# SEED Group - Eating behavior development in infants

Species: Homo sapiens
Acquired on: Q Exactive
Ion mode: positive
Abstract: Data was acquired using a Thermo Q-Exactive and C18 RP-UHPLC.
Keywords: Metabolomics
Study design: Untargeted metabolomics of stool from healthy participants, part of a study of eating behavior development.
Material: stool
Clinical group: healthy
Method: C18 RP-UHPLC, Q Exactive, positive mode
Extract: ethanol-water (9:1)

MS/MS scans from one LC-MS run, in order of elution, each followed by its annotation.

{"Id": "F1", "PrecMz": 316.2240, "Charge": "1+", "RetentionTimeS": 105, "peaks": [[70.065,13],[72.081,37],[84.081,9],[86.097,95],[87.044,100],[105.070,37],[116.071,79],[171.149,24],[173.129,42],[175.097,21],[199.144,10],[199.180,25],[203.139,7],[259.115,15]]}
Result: Likely formula C15H29N3O4 ([M+H]+, ion C15H30N3O4+). Confidence 0.96.
Peaks: 70.065: C4H8N+ | 72.081: C4H10N+ | 84.081: C5H10N+ | 86.097: C5H12N+ | 87.044: C4H7O2+ | 105.070: C8H9+ | 116.071: C5H10NO2+ | 171.149: C9H19N2O+ | 173.129: C8H17N2O2+ | 175.097: C8H15O4+ | 199.144: C10H19N2O2+ | 199.180: C11H23N2O+ | 203.139: C9H19N2O3+
Chance of each structure for C15H29N3O4 [M+H]+: 0.10 CC(C)C(N)C(=O)NC(C(=O)NC(C(=O)O)C(C)C)C(C)C | 0.90 something else

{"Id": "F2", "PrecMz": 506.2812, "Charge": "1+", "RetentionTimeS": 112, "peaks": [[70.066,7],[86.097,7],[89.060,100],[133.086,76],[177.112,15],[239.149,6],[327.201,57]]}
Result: Likely formula C20H40O13 ([M+NH4]+, ion C20H44NO13+). Class: Organooxygen compounds. Confidence 0.96.
Peaks: 89.060: C4H9O2+ | 177.112: C8H17O4+ | 239.149: C10H23O6+ | 327.201: C14H31O8+
Chance of each structure for C20H40O13 [M+NH4]+: 0.20 OCCOCCOCCOCCOCCOCCOCCOC1OC(CO)C(O)C(O)C1O (in silico) | 0.80 something else

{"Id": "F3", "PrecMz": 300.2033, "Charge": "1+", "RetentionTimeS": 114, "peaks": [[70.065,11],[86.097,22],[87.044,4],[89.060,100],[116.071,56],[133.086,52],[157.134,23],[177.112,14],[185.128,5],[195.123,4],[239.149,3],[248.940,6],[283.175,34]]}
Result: The ion is C12H30NO7+. Class: Organooxygen compounds. Confidence 1.00.
Peaks: 87.044: C4H7O2+ | 89.060: C4H9O2+ | 283.175: C12H27O7+ loss of NH3

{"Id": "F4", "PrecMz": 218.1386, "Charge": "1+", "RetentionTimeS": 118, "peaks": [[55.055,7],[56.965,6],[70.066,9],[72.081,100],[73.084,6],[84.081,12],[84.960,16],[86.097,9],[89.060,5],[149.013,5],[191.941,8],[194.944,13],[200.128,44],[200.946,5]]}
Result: The ion is C10H20NO4+. Class: Carboxylic acids and derivatives. Confidence 1.00.
Peaks: 55.055: C4H7+ | 70.066: C4H8N+ | 72.081: C4H10N+ | 84.081: C5H10N+ | 86.097: C5H12N+ | 89.060: C4H9O2+ | 200.128: C10H18NO3+ loss of H2O

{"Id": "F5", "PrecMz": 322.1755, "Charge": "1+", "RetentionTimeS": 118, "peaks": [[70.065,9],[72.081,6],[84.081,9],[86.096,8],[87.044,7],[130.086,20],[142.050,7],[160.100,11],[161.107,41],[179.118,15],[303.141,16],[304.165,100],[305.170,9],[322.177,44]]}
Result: Formula C16H23N3O4 ([M+H]+), rings plus double bonds: 7. No structure assigned.
Peaks: 70.065: C4H8N+ | 72.081: C4H10N+ | 84.081: C5H10N+ | 86.096: C5H12N+ | 87.044: C4H7O2+ | 130.086: C6H12NO2+ | 142.050: C6H8NO3+ | 160.100: C10H12N2+• | 161.107: C10H13N2+ | 179.118: C10H15N2O+ | 304.165: C16H22N3O3+ loss of H2O | 322.177: precursor

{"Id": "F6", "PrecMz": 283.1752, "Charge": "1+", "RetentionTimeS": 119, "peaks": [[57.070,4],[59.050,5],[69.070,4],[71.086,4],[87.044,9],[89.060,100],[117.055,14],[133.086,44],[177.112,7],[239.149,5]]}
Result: [M+H]+ of C12H26O7. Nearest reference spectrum Hexaethylene glycol, C(COCCOCCO)OCCOCCOCCO; the fit is partial, so an isomer is as likely. Class: Organic oxygen compounds / Organooxygen compounds.
Peaks: 87.044: C4H7O2+ | 89.060: C4H9O2+ | 177.112: C8H17O4+ | 239.149: C10H23O6+ loss of C2H4O

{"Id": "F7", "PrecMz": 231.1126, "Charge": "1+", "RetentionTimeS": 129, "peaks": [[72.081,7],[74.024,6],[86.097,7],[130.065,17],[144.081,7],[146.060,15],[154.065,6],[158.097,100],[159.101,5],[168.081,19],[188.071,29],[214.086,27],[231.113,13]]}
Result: [M+H]+, C13H14N2O2, CC1NC(C(=O)O)Cc2c1[nH]c1ccccc21, Tetrahydroharman-3-carboxylic acid [level 2]. (Alkaloids and derivatives / Harmala alkaloids).
Peaks: 74.024: C2H4NO2+ | 130.065: C9H8N+ indolylmethyl (quinolinium) | 144.081: C10H10N+ loss of C3H5NO2 | 146.060: C9H8NO+ loss of C4H7NO | 154.065: C11H8N+ loss of C2H7NO2 | 158.097: C11H12N+ loss of C2H3NO2 | 168.081: C12H10N+ loss of CH5NO2 | 188.071: C11H10NO2+ loss of C2H5N | 214.086: C13H12NO2+ loss of NH3 | 231.113: precursor

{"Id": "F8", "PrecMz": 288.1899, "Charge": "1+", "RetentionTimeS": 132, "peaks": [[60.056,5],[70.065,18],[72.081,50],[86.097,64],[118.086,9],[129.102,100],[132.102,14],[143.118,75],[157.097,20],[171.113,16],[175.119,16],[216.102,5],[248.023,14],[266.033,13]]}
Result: Likely formula C13H25N3O4 ([M+H]+, ion C13H26N3O4+). Class: Carboxylic acids and derivatives. Confidence 0.93.
Peaks: 70.065: C4H8N+ | 72.081: C4H10N+ | 86.097: C5H12N+ | 118.086: C5H12NO2+ | 129.102: C6H13N2O+ | 132.102: C6H14NO2+ | 143.118: C7H15N2O+ | 157.097: C7H13N2O2+ | 171.113: C8H15N2O2+
Chance of each structure for C13H25N3O4 [M+H]+: 0.31 Gly-Val-Leu, CC(C)CC(NC(=O)C(NC(=O)CN)C(C)C)C(=O)O | 0.07 Gly-Val-Ile, CCC(C)C(NC(=O)C(NC(=O)CN)C(C)C)C(=O)O | 0.62 something else

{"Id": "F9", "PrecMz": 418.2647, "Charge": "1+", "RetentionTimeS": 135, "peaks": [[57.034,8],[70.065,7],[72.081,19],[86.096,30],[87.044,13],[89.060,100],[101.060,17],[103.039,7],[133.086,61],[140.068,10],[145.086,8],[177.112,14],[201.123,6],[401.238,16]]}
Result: The ion is C17H40NO10+. Confidence 0.99.
Peaks: 57.034: C3H5O+ | 87.044: C4H7O2+ | 89.060: C4H9O2+ | 101.060: C5H9O2+ | 103.039: C4H7O3+ | 145.086: C7H13O3+ | 177.112: C8H17O4+ | 401.238: C17H37O10+ loss of NH3

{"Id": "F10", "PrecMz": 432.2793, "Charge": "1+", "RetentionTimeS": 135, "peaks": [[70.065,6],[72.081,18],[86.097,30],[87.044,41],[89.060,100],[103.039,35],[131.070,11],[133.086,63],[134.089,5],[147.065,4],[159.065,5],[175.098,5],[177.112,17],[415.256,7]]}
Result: The ion is C18H42NO10+. Class: Organooxygen compounds. Confidence 0.93.
Peaks: 87.044: C4H7O2+ | 89.060: C4H9O2+ | 103.039: C4H7O3+ | 131.070: C6H11O3+ | 147.065: C6H11O4+ | 159.065: C7H11O4+ | 177.112: C8H17O4+ | 415.256: C18H39O10+ loss of NH3

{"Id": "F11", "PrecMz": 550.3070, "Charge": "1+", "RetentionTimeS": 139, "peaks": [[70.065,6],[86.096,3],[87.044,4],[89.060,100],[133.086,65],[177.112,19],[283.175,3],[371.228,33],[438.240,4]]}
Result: Likely formula C22H44O14 ([M+NH4]+, ion C22H48NO14+). Class: Organooxygen compounds. Confidence 0.99.
Peaks: 89.060: C4H9O2+ | 177.112: C8H17O4+ | 371.228: C16H35O9+
Chance of each structure for C22H44O14 [M+NH4]+: 0.20 OCCOCCOCCOCCOCCOCCOCCOCCOC1OC(CO)C(O)C(O)C1O (in silico) | 0.80 something else

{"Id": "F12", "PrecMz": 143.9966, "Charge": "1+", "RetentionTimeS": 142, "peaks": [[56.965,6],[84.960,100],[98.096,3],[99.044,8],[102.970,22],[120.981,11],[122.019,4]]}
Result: Not annotated.

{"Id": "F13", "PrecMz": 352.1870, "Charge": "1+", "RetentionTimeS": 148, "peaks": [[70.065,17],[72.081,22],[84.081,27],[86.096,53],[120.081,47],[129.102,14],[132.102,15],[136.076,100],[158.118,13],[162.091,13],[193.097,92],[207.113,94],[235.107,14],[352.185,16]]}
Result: Likely formula C17H25N3O5 ([M+H]+, ion C17H26N3O5+). Confidence 0.98.
Peaks: 70.065: C4H8N+ | 72.081: C4H10N+ | 84.081: C5H10N+ | 86.096: C5H12N+ | 120.081: C8H10N+ | 129.102: C6H13N2O+ | 132.102: C6H14NO2+ | 136.076: C8H10NO+ | 158.118: C8H16NO2+ | 162.091: C10H12NO+ | 193.097: C10H13N2O2+ | 207.113: C11H15N2O2+ | 235.107: C12H15N2O3+ | 352.185: precursor

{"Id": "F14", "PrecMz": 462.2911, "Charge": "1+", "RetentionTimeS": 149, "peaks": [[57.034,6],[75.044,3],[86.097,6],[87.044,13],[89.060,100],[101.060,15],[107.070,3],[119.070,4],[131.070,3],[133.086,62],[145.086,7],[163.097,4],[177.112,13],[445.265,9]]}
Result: The ion is C19H44NO11+. Confidence 0.98.
Peaks: 57.034: C3H5O+ | 87.044: C4H7O2+ | 89.060: C4H9O2+ | 101.060: C5H9O2+ | 145.086: C7H13O3+ | 177.112: C8H17O4+ | 445.265: C19H41O11+ loss of NH3

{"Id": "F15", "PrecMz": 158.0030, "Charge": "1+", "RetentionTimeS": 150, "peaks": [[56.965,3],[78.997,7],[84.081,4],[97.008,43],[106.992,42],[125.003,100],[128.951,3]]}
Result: No annotation.

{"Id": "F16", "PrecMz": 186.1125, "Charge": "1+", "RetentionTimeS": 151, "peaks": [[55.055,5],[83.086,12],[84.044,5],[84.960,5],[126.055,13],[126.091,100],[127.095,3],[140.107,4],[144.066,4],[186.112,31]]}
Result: The ion is C9H16NO3+. Confidence 0.99.
Peaks: 55.055: C4H7+ | 83.086: C6H11+ | 84.044: C4H6NO+ | 126.055: C6H8NO2+ loss of C3H8O | 126.091: C7H12NO+ loss of C2H4O2 | 140.107: C8H14NO+ loss of CH2O2 | 186.112: precursor

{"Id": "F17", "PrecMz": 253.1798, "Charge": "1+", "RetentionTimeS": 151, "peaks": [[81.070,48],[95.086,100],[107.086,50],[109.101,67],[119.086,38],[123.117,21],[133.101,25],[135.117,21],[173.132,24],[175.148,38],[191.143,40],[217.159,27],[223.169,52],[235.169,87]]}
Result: Likely formula C15H24O3 ([M+H]+, ion C15H25O3+). Confidence 0.88.
Peaks: 81.070: C6H9+ | 95.086: C7H11+ | 107.086: C8H11+ | 109.101: C8H13+ | 119.086: C9H11+ | 123.117: C9H15+ | 135.117: C10H15+ | 173.132: C13H17+ loss of C2H8O3 | 175.148: C13H19+ loss of C2H6O3 | 191.143: C13H19O+ loss of C2H6O2 | 217.159: C15H21O+ loss of 2 H2O | 223.169: C14H23O2+ loss of CH2O | 235.169: C15H23O2+ loss of H2O

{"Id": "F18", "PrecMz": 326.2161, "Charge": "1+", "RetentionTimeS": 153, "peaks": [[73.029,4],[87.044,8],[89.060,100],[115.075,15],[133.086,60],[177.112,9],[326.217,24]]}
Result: Likely formula C14H28O7 ([M+NH4]+, ion C14H32NO7+). Confidence 0.93.
Peaks: 87.044: C4H7O2+ | 89.060: C4H9O2+ | 115.075: C6H11O2+ | 177.112: C8H17O4+ | 326.217: precursor
Chance of each structure: 0.45 21-Crown-7, C1COCCOCCOCCOCCOCCOCCO1 as [M+NH4]+ | 0.12 C=COCCOCCOCCOCCOCCOCCO as [M+NH4]+ | 0.07 2-methyl-1,3,6,9,12,15,18-heptaoxacycloicosane, CC1OCCOCCOCCOCCOCCOCCO1 as [M+NH4]+ | 0.03 NCCOCCOCCOCCOCCOCCOCCO as [M+H]+ | 0.33 something else

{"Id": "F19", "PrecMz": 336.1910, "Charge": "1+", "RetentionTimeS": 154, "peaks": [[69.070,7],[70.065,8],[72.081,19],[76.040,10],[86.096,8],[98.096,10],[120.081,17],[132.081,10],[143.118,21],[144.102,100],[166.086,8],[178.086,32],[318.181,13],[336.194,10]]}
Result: Likely formula C17H25N3O4 ([M+H]+, ion C17H26N3O4+). Confidence 0.83.
Peaks: 69.070: C5H9+ | 70.065: C4H8N+ | 72.081: C4H10N+ | 76.040: C2H6NO2+ | 86.096: C5H12N+ | 98.096: C6H12N+ | 120.081: C8H10N+ | 132.081: C9H10N+ | 143.118: C7H15N2O+ | 144.102: C7H14NO2+ | 166.086: C9H12NO2+ | 178.086: C10H12NO2+ | 318.181: C17H24N3O3+ loss of H2O | 336.194: precursor

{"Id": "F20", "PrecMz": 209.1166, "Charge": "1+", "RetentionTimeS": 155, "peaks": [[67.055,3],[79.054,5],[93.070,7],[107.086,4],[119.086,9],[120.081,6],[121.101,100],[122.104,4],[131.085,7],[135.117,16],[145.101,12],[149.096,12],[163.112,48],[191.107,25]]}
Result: Likely formula C12H16O3 ([M+H]+, ion C12H17O3+). Confidence 0.84.
Peaks: 79.054: C6H7+ | 93.070: C7H9+ | 107.086: C8H11+ | 119.086: C9H11+ loss of C3H6O3 | 131.085: C10H11+ loss of C2H6O3 | 135.117: C10H15+ loss of C2H2O3 | 145.101: C11H13+ loss of CH2O2 + H2O | 149.096: C10H13O+ loss of C2H4O2 | 163.112: C11H15O+ loss of CH2O2 | 191.107: C12H15O2+ loss of H2O

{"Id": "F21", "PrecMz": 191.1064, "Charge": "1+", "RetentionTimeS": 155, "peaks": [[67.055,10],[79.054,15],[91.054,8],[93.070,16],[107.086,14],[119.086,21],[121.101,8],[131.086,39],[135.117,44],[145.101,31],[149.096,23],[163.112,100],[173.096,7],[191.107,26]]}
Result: The ion is C12H15O2+. Confidence 1.00.
Peaks: 67.055: C5H7+ | 79.054: C6H7+ | 91.054: C7H7+ | 93.070: C7H9+ loss of C5H6O2 | 107.086: C8H11+ loss of C4H4O2 | 119.086: C9H11+ loss of C3H4O2 | 131.086: C10H11+ loss of C2H4O2 | 135.117: C10H15+ loss of C2O2 | 145.101: C11H13+ loss of CH2O2 | 149.096: C10H13O+ loss of C2H2O | 163.112: C11H15O+ loss of CO | 173.096: C12H13O+ loss of H2O | 191.107: precursor

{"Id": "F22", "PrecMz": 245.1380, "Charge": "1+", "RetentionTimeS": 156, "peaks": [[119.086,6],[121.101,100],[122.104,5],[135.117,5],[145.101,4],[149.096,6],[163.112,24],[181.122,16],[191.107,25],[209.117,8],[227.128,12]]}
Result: Likely formula C12H20O5 ([M+H]+, ion C12H21O5+). Confidence 0.99.
Peaks: 119.086: C9H11+ | 135.117: C10H15+ | 149.096: C10H13O+ loss of C2H8O4 | 163.112: C11H15O+ loss of CH6O4 | 181.122: C11H17O2+ loss of CH2O2 + H2O | 191.107: C12H15O2+ loss of 3 H2O | 209.117: C12H17O3+ loss of 2 H2O | 227.128: C12H19O4+ loss of H2O

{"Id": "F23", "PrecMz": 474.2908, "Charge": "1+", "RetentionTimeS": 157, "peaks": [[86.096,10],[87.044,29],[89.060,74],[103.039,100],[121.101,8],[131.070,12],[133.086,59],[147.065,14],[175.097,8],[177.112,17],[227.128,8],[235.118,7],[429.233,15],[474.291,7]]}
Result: Likely formula C20H40O11 ([M+NH4]+, ion C20H44NO11+). Confidence 0.97.
Peaks: 87.044: C4H7O2+ | 89.060: C4H9O2+ | 103.039: C4H7O3+ | 131.070: C6H11O3+ | 147.065: C6H11O4+ | 175.097: C8H15O4+ | 177.112: C8H17O4+ | 227.128: C12H19O4+ | 235.118: C10H19O6+ | 429.233: C18H37O11+ loss of C2H7N | 474.291: precursor
Chance of each structure for C20H40O11 [M+NH4]+: 0.19 CCOC(=O)COCCOCCOCCOCCOCCOCCOCCOCCO (in silico) | 0.81 something else

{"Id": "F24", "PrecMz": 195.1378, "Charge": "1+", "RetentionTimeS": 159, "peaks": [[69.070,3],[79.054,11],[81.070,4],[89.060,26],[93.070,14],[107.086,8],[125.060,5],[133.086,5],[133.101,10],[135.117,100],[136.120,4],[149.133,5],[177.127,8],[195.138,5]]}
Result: The ion is C12H19O2+. Confidence 1.00.
Peaks: 79.054: C6H7+ | 81.070: C6H9+ | 93.070: C7H9+ | 107.086: C8H11+ loss of C4H8O2 | 125.060: C7H9O2+ loss of C5H10 | 135.117: C10H15+ loss of C2H4O2 | 149.133: C11H17+ loss of CH2O2 | 177.127: C12H17O+ loss of H2O | 195.138: precursor

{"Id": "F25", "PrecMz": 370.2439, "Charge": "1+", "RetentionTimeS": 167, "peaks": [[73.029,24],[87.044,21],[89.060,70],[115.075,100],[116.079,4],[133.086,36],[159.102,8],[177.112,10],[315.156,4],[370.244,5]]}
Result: Likely formula C16H32O8 ([M+NH4]+, ion C16H36NO8+). Confidence 0.99.
Peaks: 73.029: C3H5O2+ | 87.044: C4H7O2+ | 89.060: C4H9O2+ | 115.075: C6H11O2+ | 159.102: C8H15O3+ | 177.112: C8H17O4+ | 370.244: precursor

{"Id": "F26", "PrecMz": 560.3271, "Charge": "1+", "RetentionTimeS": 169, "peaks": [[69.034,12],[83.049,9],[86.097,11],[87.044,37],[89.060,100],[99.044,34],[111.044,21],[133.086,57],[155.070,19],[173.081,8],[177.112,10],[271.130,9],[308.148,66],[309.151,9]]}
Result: The ion is C24H50NO13+. Confidence 0.99.
Peaks: 69.034: C4H5O+ | 83.049: C5H7O+ | 87.044: C4H7O2+ | 89.060: C4H9O2+ | 99.044: C5H7O2+ | 111.044: C6H7O2+ | 155.070: C8H11O3+ | 173.081: C8H13O4+ | 177.112: C8H17O4+ | 308.148: C16H22NO5+

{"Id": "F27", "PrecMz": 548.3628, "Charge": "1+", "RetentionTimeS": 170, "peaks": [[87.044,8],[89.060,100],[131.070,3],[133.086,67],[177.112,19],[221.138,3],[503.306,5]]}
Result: Likely formula C24H50O12 ([M+NH4]+, ion C24H54NO12+). Class: Organooxygen compounds. Confidence 0.95.
Peaks: 87.044: C4H7O2+ | 89.060: C4H9O2+ | 177.112: C8H17O4+ | 503.306: C22H47O12+ loss of C2H7N
Chance of each structure for C24H50O12 [M+NH4]+: 0.13 CCOCCOCCOCCOCCOCCOCCOCCOCCOCCOCCOCCO (in silico) | 0.87 something else

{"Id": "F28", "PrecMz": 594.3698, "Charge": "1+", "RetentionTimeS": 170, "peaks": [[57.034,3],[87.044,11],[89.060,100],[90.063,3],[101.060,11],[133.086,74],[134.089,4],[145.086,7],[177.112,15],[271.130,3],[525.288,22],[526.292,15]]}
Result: Likely formula C25H52O14 ([M+NH4]+, ion C25H56NO14+). Class: Glycerolipids. Confidence 0.99.
Peaks: 87.044: C4H7O2+ | 89.060: C4H9O2+ | 101.060: C5H9O2+ | 145.086: C7H13O3+ | 177.112: C8H17O4+
Chance of each structure for C25H52O14 [M+NH4]+: 0.08 OCCOCCOCCOCCOCCOCCOCC(O)COCCOCCOCCOCCOCCO (in silico) | 0.07 COC(O)COCCOCCOCCOCCOCCOCCOCCOCCOCCOCCOCCO | 0.04 OCCOCCOCCOCCOCCOCCOCCOCCOCCOCCOCCOCC(O)CO (in silico) | 0.81 something else

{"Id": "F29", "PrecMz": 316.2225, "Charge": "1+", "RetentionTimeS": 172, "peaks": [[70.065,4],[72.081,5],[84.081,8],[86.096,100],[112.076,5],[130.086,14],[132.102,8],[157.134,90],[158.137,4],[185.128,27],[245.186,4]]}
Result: Likely formula C15H29N3O4 ([M+H]+, ion C15H30N3O4+). Confidence 0.98.
Peaks: 72.081: C4H10N+ | 84.081: C5H10N+ | 86.096: C5H12N+ | 112.076: C6H10NO+ | 130.086: C6H12NO2+ | 132.102: C6H14NO2+ | 157.134: C8H17N2O+ | 185.128: C9H17N2O2+ | 245.186: C12H25N2O3+ loss of C3H5NO
Chance of each structure for C15H29N3O4 [M+H]+: 0.08 Ala-Ile-Ile, CCC(C)C(NC(=O)C(NC(=O)C(C)N)C(C)CC)C(=O)O | 0.06 Ala-Ile-Leu, CCC(C)C(NC(=O)C(C)N)C(=O)NC(CC(C)C)C(=O)O | 0.05 Ala-Leu-Ile, CCC(C)C(NC(=O)C(CC(C)C)NC(=O)C(C)N)C(=O)O | 0.03 Ala-Leu-Leu, CC(C)CC(NC(=O)C(CC(C)C)NC(=O)C(C)N)C(=O)O | 0.78 something else

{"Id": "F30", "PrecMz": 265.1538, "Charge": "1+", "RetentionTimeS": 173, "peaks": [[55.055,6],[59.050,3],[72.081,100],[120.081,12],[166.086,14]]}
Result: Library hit: Valylphenylalanine; C14H20N2O3; [M+H]+; CC(C)C(N)C(=O)NC(Cc1ccccc1)C(=O)O. (Carboxylic acids and derivatives).
Peaks: 55.055: C4H7+ | 72.081: C4H10N+ valine immonium | 120.081: C8H10N+ phenylalanine immonium | 166.086: C9H12NO2+ (*NC(Cc1ccccc1)C(=O)O)

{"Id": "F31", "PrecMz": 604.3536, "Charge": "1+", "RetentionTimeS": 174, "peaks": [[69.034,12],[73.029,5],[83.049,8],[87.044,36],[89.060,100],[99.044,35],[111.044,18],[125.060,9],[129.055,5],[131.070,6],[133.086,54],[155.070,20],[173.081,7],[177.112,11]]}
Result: Likely formula C26H50O14 ([M+NH4]+, ion C26H54NO14+). Confidence 0.97.
Peaks: 69.034: C4H5O+ | 73.029: C3H5O2+ | 83.049: C5H7O+ | 87.044: C4H7O2+ | 89.060: C4H9O2+ | 99.044: C5H7O2+ | 111.044: C6H7O2+ | 125.060: C7H9O2+ | 129.055: C6H9O3+ | 131.070: C6H11O3+ | 155.070: C8H11O3+ | 173.081: C8H13O4+ | 177.112: C8H17O4+

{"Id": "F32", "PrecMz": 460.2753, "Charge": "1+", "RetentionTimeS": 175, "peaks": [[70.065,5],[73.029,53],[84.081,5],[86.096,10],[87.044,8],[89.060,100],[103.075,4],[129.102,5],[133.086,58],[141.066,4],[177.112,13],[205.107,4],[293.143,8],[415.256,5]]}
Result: Likely formula C19H38O11 ([M+NH4]+, ion C19H42NO11+). Class: Carboxylic acids and derivatives. Confidence 0.94.
Peaks: 73.029: C3H5O2+ | 87.044: C4H7O2+ | 89.060: C4H9O2+ | 103.075: C5H11O2+ | 177.112: C8H17O4+ | 205.107: C9H17O5+
Chance of each structure for C19H38O11 [M+NH4]+: 0.21 O=COCCOCCOCCOCCOCCOCCOCCOCCOCCO (in silico) | 0.79 something else

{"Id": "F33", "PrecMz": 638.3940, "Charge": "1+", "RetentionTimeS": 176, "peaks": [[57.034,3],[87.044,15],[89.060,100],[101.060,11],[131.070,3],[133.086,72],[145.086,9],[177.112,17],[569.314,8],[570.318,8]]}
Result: Likely formula C27H56O15 ([M+NH4]+, ion C27H60NO15+). Class: Glycerolipids. Confidence 0.95.
Peaks: 87.044: C4H7O2+ | 89.060: C4H9O2+ | 101.060: C5H9O2+ | 145.086: C7H13O3+ | 177.112: C8H17O4+
Chance of each structure for C27H56O15 [M+NH4]+: 0.11 OCCOCCOCCOCCOCCOCCOCCOCCOCCOCCOCCOCOCCOCCO | 0.10 OCCOCCOCCOCCOCCOCCOCC(O)COCCOCCOCCOCCOCCOCCO (in silico) | 0.79 something else
